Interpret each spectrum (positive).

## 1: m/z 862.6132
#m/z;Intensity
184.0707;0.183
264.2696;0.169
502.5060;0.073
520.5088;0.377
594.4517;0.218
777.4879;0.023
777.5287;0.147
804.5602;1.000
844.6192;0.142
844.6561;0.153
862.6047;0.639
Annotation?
No confident match or formula. Retention 5.6 min.

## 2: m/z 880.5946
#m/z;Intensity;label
184.0693;0.042;
263.2422;0.014;
603.5345;1.000;C39H71O4+
780.5772;0.123;C41H83NO10P+
781.5519;0.037;
862.6351;0.116;
863.5897;0.084;
880.6068;0.186;
Identity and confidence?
[M+NH4]+ of PI 36:2, C45H83O13P (rule-based lipid annotation). Only the total of carbons and double bonds is known. Retention 5.8 min.

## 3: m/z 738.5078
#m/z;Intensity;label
184.0755;0.071;C12H10NO+
313.2727;0.099;
523.4710;0.011;
523.5226;0.011;
528.5224;0.025;
547.5148;0.011;
549.4948;0.011;
555.4896;0.011;
568.4968;0.057;C34H66NO5+
597.4921;1.000;C39H65O4+
679.4849;0.037;
692.4931;0.032;
709.5999;0.013;
725.5483;0.111;
What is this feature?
Composition C41H73NO8P+; not identified further. Class: Glycerophospholipids. Estimated probability 0.98. Retention 6.0 min.

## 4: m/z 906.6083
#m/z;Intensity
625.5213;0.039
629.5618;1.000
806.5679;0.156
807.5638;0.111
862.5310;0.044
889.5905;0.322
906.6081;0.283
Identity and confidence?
Composition C47H89NO13P+; not identified further. Class: Glycerophospholipids. Estimated probability 1.00. Retention 6.1 min.

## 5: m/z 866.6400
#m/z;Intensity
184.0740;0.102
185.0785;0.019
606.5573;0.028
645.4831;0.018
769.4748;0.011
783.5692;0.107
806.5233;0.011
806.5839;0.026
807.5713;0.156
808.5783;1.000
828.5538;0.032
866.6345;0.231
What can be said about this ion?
No confident match or formula. Retention 6.1 min.

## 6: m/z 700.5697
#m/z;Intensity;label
236.2357;0.025;
252.2668;0.028;
264.2701;0.465;C18H34N+
282.2784;0.048;
502.4971;0.127;C34H64NO+
504.5010;0.022;
520.5100;0.490;C34H66NO2+
538.5183;0.051;C34H68NO3+
585.5547;0.023;
680.3703;0.013;
680.4202;0.013;
682.5630;1.000;C40H76NO7+ (loss of H2O)
700.5797;0.443;C40H78NO8+ (precursor)
Annotation?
HexCer 18:1;O2/16:0, C40H77NO8, [M+H]+; hexosylceramide by its class-specific fragments. Double-bond positions are not determined. Retention 6.2 min.

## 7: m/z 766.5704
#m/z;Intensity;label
125.0026;0.006;
184.0733;0.158;C5H15NO4P+
185.0746;0.011;
579.5363;0.044;C37H71O4+
580.5424;0.064;
581.5435;0.275;
623.5042;0.009;
624.5052;0.015;
625.5134;0.150;
732.5593;0.012;
733.5583;0.010;
758.5742;0.020;
766.5656;1.000;
Identity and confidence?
[M+H]+ of PC O-36:5, C44H80NO7P (rule-based lipid annotation). Retention 6.2 min.

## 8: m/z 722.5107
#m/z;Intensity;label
91.0575;0.016;
117.0676;0.024;
125.0028;0.031;
129.0696;0.006;
147.1248;0.027;
166.0614;0.007;
184.0758;0.155;C12H10NO+
185.0836;0.038;C12H11NO+•
266.2804;0.018;
279.2766;0.074;
359.2575;0.358;C23H35O3+
361.2739;0.053;C23H37O3+
364.2542;0.041;
364.2681;0.200;
581.4873;0.053;
581.5038;0.040;
722.5150;1.000;C41H73NO7P+ (precursor)
Best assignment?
Composition C41H73NO7P+; not identified further. Class: Glycerophospholipids. Estimated probability 1.00. Retention 6.2 min.

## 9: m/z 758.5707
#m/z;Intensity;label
86.0984;0.019;
125.0005;0.046;C2H6O4P+
166.0635;0.009;
184.0734;0.434;C5H15NO4P+
184.9621;0.011;
185.1682;0.006;
478.3297;0.006;
496.3401;0.023;C24H51NO7P+
502.3315;0.010;
575.5066;0.009;
756.1543;0.044;
758.5694;1.000;C42H81NO8P+ (precursor)
What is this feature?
[M+H]+ of PC 34:2, C42H80NO8P (rule-based lipid annotation). Sum composition; the individual chains are not resolved. Retention 6.2 min.

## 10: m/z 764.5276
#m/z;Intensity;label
184.0724;0.016;
313.2781;0.012;
354.2822;0.010;
579.5360;0.338;C37H71O4+
623.5054;1.000;C41H67O4+
758.5745;0.041;
764.5288;0.913;C43H75NO8P+ (precursor)
What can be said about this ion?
Composition C43H75NO8P+; not identified further. Class: Glycerophospholipids. Estimated probability 0.98. Retention 6.3 min.

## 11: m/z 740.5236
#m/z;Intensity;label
313.2748;0.103;C19H37O3+
330.2788;0.011;
599.5049;1.000;C39H67O4+
740.5240;0.677;C41H75NO8P+ (precursor)
Best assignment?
Composition C41H75NO8P+; not identified further. Class: Glycerophospholipids. Estimated probability 1.00. Retention 6.4 min.

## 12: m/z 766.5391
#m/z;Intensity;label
184.0738;0.330;C5H15NO4P+
339.2902;0.089;C21H39O3+
526.3275;0.013;
581.5413;0.017;
625.5208;1.000;C41H69O4+
What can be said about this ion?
Composition C43H77NO8P+; not identified further. Class: Glycerophospholipids. Estimated probability 1.00. Retention 6.5 min.

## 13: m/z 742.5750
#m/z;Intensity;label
124.9997;0.009;
184.0737;0.306;C5H15NO4P+
480.3453;0.005;
502.3298;0.012;
601.5208;0.346;C39H69O4+
740.2083;0.006;
742.5726;1.000;C42H81NO7P+ (precursor)
What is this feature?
Level 3: PC O-34:3 | C42H80NO7P | [M+H]+. Sum composition; the individual chains are not resolved. Retention 6.6 min.

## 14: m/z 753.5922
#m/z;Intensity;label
391.2797;0.006;
530.5243;0.006;
570.5249;0.204;
610.5246;0.005;
611.5521;0.005;
612.5335;0.012;
612.5682;0.005;
694.5178;0.268;C38H74NNaO6P+ (loss of C3H9N)
742.5657;0.006;
753.5888;1.000;C41H83N2NaO6P+ (precursor)
Best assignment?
[M+Na]+ of SM 36:1;O2, C41H83N2O6P. Estimated probability 0.95. Retention 6.6 min.

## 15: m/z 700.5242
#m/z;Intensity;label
67.0550;0.007;
175.1513;0.012;
266.2854;0.010;
337.2750;0.476;C21H37O3+
339.2887;0.011;
364.2638;0.148;
460.2850;0.035;C23H43NO6P+
559.5179;0.153;
682.5168;0.039;C39H73NO6P+ (loss of H2O)
700.5276;1.000;C39H75NO7P+ (precursor)
Best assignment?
Composition C39H75NO7P+; not identified further. Class: Glycerophospholipids. Estimated probability 1.00. Retention 6.6 min.

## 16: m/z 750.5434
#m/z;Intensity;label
119.0862;0.006;
147.1180;0.006;
184.0747;0.022;C5H15NO4P+
203.1805;0.013;C15H23+
269.2280;0.013;C20H29+
292.2975;0.017;
359.2591;0.025;C23H35O3+
361.2741;0.244;C23H37O3+
364.2618;0.010;C18H39NO4P+
387.2894;0.020;C25H39O3+
390.2770;0.200;C20H41NO4P+
392.2906;0.016;
464.3180;0.014;C23H47NO6P+
484.2777;0.008;
484.3008;0.011;
609.5243;0.118;
732.5276;0.033;
750.5436;1.000;C43H77NO7P+ (precursor)
Which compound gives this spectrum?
Composition C43H77NO7P+; not identified further. Class: Glycerophospholipids. Estimated probability 0.99. Retention 6.8 min.

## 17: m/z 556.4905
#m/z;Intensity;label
133.0874;0.069;
257.2076;0.189;
283.2254;0.119;
285.2425;0.151;C17H33O3+
311.2506;0.197;
313.2669;0.105;
339.2913;0.279;C21H39O3+
371.2282;0.187;
521.4607;1.000;C33H61O4+ (loss of H2O + NH3)
556.4908;0.114;C33H66NO5+ (precursor)
Identity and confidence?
Ion C33H66NO5+, likely [M+NH4]+ of C33H62O5; structure open. Class: Glycerolipids. Estimated probability 0.93. Retention 6.9 min.

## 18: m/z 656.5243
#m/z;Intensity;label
79.0559;0.020;
91.0573;0.031;
121.1048;0.048;
175.1444;0.058;
185.1285;0.030;
185.1449;0.045;
197.1304;0.015;
201.1627;0.062;
211.1488;0.032;
227.1798;0.017;
267.2193;0.179;
269.2251;0.072;
285.2085;0.204;C16H29O4+
309.0450;0.087;
335.2598;0.271;C21H35O3+
335.2750;0.040;C25H35+
337.2772;0.836;
359.2569;0.083;
361.2835;0.063;
385.3148;0.043;
547.4601;0.051;
591.3848;0.240;
621.4081;0.109;
621.4868;0.754;C41H65O4+ (loss of H2O + NH3)
621.5106;0.316;C41H67NO3+•
639.4995;0.896;C41H67O5+ (loss of NH3)
656.5245;1.000;C41H70NO5+ (precursor)
Which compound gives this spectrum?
Formula only (level 4): ion C41H70NO5+; adduct uncertain. Retention 6.9 min.

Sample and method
Run details: run type: pooled QC; method: QTOF positive mode
Project: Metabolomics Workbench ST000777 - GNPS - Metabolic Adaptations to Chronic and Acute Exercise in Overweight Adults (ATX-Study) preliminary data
